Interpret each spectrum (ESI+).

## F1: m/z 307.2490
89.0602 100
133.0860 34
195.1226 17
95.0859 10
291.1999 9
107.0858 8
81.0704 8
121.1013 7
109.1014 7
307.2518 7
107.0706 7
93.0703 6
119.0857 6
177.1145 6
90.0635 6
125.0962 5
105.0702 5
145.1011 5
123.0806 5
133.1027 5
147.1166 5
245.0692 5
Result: Assigned ions: 195.1226 C8H19O5+, 107.0858 C8H11+, 95.0859 C7H11+, 89.0602 C4H9O2+. Ion C16H35O5+, likely [M+H]+ of C16H34O5; structure open. Class: Organooxygen compounds. Estimated probability 0.98. RT 288 s.
Chance of each structure for C16H34O5 [M+H]+: 0.34 CCCCCCCCOCCOCCOCCOCCO | 0.66 not listed

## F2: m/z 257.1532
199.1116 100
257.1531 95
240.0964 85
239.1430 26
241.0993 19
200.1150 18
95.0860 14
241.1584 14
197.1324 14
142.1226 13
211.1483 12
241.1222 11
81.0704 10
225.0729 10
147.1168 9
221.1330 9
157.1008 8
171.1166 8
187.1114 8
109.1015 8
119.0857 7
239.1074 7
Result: Fragment formulas: 239.1430 C17H19O+, 199.1116 C14H15O+. Ion formula C17H21O2+; adduct and structure open. Estimated probability 0.99. RT 289 s.

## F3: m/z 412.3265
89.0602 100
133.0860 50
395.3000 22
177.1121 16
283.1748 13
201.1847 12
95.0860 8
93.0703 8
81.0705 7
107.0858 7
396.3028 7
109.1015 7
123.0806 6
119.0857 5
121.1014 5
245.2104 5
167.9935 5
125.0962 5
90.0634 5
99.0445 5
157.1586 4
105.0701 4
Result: Main product ions: 395.3000 C20H43O7+, 283.1748 C12H27O7+, 177.1121 C8H17O4+, 89.0602 C4H9O2+. Ion C20H46NO7+, likely [M+NH4]+ of C20H42O7; structure open. Class: Organooxygen compounds. Estimated probability 0.98. RT 290 s.
Chance of each structure for C20H42O7 [M+NH4]+: 0.38 CCCCCCCCOCCOCCOCCOCCOCCOCCO | 0.04 CCCCC(CC)COCCOCCOCCOCCOCCOCCO | 0.58 not listed

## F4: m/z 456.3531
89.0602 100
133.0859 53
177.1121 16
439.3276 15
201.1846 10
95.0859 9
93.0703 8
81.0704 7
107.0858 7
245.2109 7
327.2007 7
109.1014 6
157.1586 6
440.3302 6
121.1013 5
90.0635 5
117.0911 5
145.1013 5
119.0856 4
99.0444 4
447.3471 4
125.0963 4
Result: Ion C22H50NO8+, likely [M+NH4]+ of C22H46O8; structure open. Estimated probability 0.97. RT 290 s.
Chance of each structure for C22H46O8 [M+NH4]+: 0.50 CCCCCCCCOCCOCCOCCOCCOCCOCCOCCO | 0.07 CCCCC(CC)COCCOCCOCCOCCOCCOCCOCCO | 0.43 not listed

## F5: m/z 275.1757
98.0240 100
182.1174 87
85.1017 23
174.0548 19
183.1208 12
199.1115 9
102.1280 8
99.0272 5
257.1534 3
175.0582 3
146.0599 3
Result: Assigned ions: 199.1115 C14H15O+, 182.1174 C10H16NO2+, 174.0548 C10H8NO2+, 102.1280 C6H16N+, 98.0240 C4H4NO2+, 85.1017 C6H13+. Ion C16H23N2O2+, likely [M+H]+ of C16H22N2O2; structure open. Estimated probability 0.96. RT 291 s.

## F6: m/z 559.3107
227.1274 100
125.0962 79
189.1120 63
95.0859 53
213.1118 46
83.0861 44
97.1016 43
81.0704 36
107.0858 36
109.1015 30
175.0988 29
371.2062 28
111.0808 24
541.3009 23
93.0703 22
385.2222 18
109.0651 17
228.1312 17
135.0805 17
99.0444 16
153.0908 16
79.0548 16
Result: Assigned ions: 227.1274 C12H19O4+, 189.1120 C9H17O4+, 95.0859 C7H11+. Formula only (level 4): C28H46O11, [M+H]+. RT 293 s.

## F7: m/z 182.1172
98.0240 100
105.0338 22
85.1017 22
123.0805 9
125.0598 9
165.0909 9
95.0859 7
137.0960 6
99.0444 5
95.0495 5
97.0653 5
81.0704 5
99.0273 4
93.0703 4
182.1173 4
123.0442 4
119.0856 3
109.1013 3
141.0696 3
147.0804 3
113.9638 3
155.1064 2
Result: Fragments: 125.0598 C7H9O2+, 105.0338 C7H5O+, 98.0240 C4H4NO2+, 85.1017 C6H13+. Ion formula C10H16NO2+; adduct and structure open. Estimated probability 1.00. May be an in-source fragment of F5. RT 293 s.

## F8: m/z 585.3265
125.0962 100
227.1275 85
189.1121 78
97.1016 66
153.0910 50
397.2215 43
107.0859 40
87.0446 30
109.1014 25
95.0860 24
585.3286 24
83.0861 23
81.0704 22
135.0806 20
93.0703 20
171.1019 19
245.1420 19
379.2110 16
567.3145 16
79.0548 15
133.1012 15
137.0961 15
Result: Ion formula C30H49O11+; adduct and structure open. Another ion of the same compound would help confirm this. Estimated probability 0.92. RT 295 s.

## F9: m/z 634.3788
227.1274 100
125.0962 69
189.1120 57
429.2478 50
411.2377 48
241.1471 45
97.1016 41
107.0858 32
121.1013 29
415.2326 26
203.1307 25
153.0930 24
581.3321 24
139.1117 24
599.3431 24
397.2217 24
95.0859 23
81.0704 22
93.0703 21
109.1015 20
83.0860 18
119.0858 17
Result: Fragment formulas: 227.1274 C12H19O4+, 189.1120 C9H17O4+. Ion formula C31H56NO12+; adduct and structure open. Estimated probability 0.99. RT 300 s.

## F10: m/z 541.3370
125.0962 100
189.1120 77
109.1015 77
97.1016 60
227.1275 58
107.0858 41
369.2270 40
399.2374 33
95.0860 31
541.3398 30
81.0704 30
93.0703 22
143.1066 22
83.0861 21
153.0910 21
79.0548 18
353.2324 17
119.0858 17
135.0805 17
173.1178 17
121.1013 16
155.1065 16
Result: Main product ions: 227.1275 C12H19O4+, 189.1120 C9H17O4+, 109.1015 C8H13+, 97.1016 C7H13+. Formula only (level 4): ion C29H49O9+; adduct uncertain. RT 301 s.

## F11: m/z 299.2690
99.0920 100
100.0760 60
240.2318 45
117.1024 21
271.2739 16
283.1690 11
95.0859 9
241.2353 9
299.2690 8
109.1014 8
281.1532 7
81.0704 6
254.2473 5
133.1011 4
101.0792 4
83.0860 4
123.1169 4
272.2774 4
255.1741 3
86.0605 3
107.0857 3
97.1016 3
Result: Peaks explained: 240.2318 C15H30NO+, 117.1024 C5H13N2O+, 100.0760 C5H10NO+, 99.0920 C5H11N2+. Ion C17H35N2O2+, likely [M+H]+ of C17H34N2O2; structure open. Estimated probability 0.91. RT 302 s.
Chance of each structure for C17H34N2O2 [M+H]+: 0.08 CCCCCCCCCCCC(=O)NCCCN(C)C=O (in silico) | 0.03 CCCCCCCCCCCC(=O)NCCCCNC=O (in silico) | 0.89 not listed

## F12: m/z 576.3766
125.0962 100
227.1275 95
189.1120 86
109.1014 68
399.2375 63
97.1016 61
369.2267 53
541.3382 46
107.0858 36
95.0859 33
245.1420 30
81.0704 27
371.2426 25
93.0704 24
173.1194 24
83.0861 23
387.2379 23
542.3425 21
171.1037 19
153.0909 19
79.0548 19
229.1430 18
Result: Ion formula C29H54NO10+; adduct and structure open. Estimated probability 0.96. RT 302 s.

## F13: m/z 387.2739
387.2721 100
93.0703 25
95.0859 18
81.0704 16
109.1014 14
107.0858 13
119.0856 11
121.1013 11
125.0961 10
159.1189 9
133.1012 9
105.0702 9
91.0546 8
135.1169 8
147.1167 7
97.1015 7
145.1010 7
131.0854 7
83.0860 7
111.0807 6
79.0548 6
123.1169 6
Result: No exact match. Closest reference: Lagochilin, CC1CCC2C(C)(CO)C(O)CCC2(C)C12CCC(CO)(CCO)O2 ([M+H]+ 357.2636), shifted by +30.0106 (+CH2O). Formula C21H38O6, [M+H]+. The link is tentative. RT 306 s.

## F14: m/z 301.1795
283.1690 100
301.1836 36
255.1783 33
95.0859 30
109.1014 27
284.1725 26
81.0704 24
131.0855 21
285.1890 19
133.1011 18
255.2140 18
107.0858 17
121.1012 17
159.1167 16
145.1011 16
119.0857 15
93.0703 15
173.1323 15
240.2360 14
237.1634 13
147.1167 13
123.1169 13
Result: Main product ions: 283.1690 C19H23O2+, 109.1014 C8H13+, 95.0859 C7H11+. Ion formula C19H25O3+; adduct and structure open. Estimated probability 0.97. RT 307 s.

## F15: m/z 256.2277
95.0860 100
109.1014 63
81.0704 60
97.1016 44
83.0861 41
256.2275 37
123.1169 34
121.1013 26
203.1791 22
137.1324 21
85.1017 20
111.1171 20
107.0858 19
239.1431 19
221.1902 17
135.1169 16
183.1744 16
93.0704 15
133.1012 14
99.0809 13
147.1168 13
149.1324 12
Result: Ion formula C15H30NO2+; adduct and structure open. Estimated probability 0.99. RT 309 s.

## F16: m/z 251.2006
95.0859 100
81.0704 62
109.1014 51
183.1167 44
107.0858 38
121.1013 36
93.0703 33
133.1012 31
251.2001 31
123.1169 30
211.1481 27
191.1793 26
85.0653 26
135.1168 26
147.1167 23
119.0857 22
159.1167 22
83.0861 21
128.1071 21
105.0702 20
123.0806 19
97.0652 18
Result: Ion formula C16H27O2+; adduct and structure open. Estimated probability 1.00. RT 309 s.

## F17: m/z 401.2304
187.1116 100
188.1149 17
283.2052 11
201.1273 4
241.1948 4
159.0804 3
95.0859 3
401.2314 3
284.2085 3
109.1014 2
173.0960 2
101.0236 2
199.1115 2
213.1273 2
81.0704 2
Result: Peaks explained: 283.2052 C20H27O+, 187.1116 C13H15O+. Ion C24H33O5+, likely [M+H]+ of C24H32O5; structure open. Class: Prenol lipids. Estimated probability 0.97. RT 312 s.
Chance of each structure for C24H32O5 [M+H]+: 0.44 Abiesadine q, CC(C)c1ccc2c(c1)C(=O)CC1C(C)(COC(=O)CCC(=O)O)CCCC21C | 0.04 COC(=O)CC(=O)OCC1(C)CCCC2(C)c3ccc(C(C)C)cc3C(=O)CC12 (in silico) | 0.52 not listed

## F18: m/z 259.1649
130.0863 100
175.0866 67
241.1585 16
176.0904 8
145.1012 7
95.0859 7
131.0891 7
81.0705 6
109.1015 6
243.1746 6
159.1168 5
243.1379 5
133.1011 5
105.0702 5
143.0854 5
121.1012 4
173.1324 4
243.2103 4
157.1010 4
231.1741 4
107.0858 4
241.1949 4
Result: Ion formula C12H23N2O4+; adduct and structure open. Estimated probability 0.91. RT 312 s.

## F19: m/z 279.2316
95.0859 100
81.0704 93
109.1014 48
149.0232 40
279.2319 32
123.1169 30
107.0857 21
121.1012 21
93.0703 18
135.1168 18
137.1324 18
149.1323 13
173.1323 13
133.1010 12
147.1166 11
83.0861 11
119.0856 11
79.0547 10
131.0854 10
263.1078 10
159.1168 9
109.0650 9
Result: Ion formula C18H31O2+; adduct and structure open. Estimated probability 1.00. RT 314 s.

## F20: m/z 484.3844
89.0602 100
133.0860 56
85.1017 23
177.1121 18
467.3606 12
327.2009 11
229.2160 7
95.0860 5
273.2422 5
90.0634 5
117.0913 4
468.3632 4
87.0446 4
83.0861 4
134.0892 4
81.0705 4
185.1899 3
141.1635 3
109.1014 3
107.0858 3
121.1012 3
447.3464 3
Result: Ion C24H54NO8+, likely [M+NH4]+ of C24H50O8; structure open. Estimated probability 0.99. RT 315 s.
Chance of each structure for C24H50O8 [M+NH4]+: 0.50 CCCCCCCCCCOCCOCCOCCOCCOCCOCCOCCO | 0.50 not listed

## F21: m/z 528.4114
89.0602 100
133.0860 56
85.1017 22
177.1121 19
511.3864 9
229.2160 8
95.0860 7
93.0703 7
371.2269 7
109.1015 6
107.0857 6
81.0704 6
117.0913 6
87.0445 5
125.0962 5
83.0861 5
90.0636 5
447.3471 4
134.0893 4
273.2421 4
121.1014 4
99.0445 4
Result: Ion C26H58NO9+, likely [M+NH4]+ of C26H54O9; structure open. Class: Organooxygen compounds. Estimated probability 0.98. RT 315 s.
Chance of each structure for C26H54O9 [M+NH4]+: 0.46 CCCCCCCCCCOCCOCCOCCOCCOCCOCCOCCOCCO | 0.05 CC(C)CCCCCCCOCCOCCOCCOCCOCCOCCOCCOCCO | 0.49 not listed

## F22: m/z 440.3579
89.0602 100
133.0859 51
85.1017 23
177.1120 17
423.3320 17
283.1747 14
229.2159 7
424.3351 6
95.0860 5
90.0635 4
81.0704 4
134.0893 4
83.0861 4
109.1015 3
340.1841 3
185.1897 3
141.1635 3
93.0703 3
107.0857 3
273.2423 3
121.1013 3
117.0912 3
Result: Fragment formulas: 423.3320 C22H47O7+, 283.1747 C12H27O7+, 229.2159 C14H29O2+, 177.1120 C8H17O4+, 89.0602 C4H9O2+, 85.1017 C6H13+. Ion C22H50NO7+, likely [M+NH4]+ of C22H46O7; structure open. Class: Organooxygen compounds. Estimated probability 0.99. RT 316 s.
Chance of each structure for C22H46O7 [M+NH4]+: 0.45 CCCCCCCCCCOCCOCCOCCOCCOCCOCCO | 0.06 CC(C)CCCCCCCOCCOCCOCCOCCOCCOCCO | 0.49 not listed

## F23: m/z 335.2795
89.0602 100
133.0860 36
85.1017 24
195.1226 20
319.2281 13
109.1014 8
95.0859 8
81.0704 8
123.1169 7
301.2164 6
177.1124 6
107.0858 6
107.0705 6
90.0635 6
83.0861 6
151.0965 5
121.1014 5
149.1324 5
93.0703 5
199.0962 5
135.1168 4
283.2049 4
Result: Ion C18H39O5+, likely [M+H]+ of C18H38O5; structure open. Estimated probability 0.95. RT 316 s.
Chance of each structure for C18H38O5 [M+H]+: 0.30 2-[2-[2-(2-decoxyethoxy)ethoxy]ethoxy]ethanol, CCCCCCCCCCOCCOCCOCCOCCO | 0.07 2-[2-[2-[2-(3-methylnonoxy)ethoxy]ethoxy]ethoxy]ethanol, CCCCCCC(C)CCOCCOCCOCCOCCO | 0.06 2-[2-[2-[2-(8-methylnonoxy)ethoxy]ethoxy]ethoxy]ethanol, CC(C)CCCCCCCOCCOCCOCCOCCO | 0.03 2-[2-[2-[2-(7-methylnonoxy)ethoxy]ethoxy]ethoxy]ethanol, CCC(C)CCCCCCOCCOCCOCCOCCO | 0.54 not listed

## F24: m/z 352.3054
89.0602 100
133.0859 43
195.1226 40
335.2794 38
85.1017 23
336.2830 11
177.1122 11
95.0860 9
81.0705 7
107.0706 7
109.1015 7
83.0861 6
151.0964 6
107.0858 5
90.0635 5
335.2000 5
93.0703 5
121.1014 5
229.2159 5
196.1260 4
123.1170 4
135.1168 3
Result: Ion C18H42NO5+, likely [M+NH4]+ of C18H38O5; structure open. Class: Organooxygen compounds. Estimated probability 0.95. RT 317 s.
Chance of each structure for C18H38O5 [M+NH4]+: 0.37 2-[2-[2-(2-decoxyethoxy)ethoxy]ethoxy]ethanol, CCCCCCCCCCOCCOCCOCCOCCO | 0.05 2-[2-[2-[2-(8-methylnonoxy)ethoxy]ethoxy]ethoxy]ethanol, CC(C)CCCCCCCOCCOCCOCCOCCO | 0.58 not listed

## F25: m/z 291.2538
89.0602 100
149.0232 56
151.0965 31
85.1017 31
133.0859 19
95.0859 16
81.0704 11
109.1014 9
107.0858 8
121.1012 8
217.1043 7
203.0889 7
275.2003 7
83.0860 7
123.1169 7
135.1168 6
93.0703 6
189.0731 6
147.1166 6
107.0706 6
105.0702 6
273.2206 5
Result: Main product ions: 151.0965 C6H15O4+, 95.0859 C7H11+, 85.1017 C6H13+, 81.0704 C6H9+. Ion C16H35O4+, likely [M+H]+ of C16H34O4; structure open. Class: Organooxygen compounds. Estimated probability 0.97. RT 317 s.
Chance of each structure for C16H34O4 [M+H]+: 0.22 2-[2-(2-decoxyethoxy)ethoxy]ethanol, CCCCCCCCCCOCCOCCOCCO | 0.03 2-[2-(2-decan-2-yloxyethoxy)ethoxy]ethanol, CCCCCCCCC(C)OCCOCCOCCO | 0.75 not listed

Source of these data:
Source given for the study: Bike
MS platform: Q Exactive
Study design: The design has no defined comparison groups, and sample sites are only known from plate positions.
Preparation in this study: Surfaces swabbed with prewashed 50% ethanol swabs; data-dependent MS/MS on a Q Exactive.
Setting: bike and helmet surfaces
Extract: 50% ethanol swab
Material: swab of bike, helmet or lock surface
Project: Wide MS Course Human Habitat Group 1
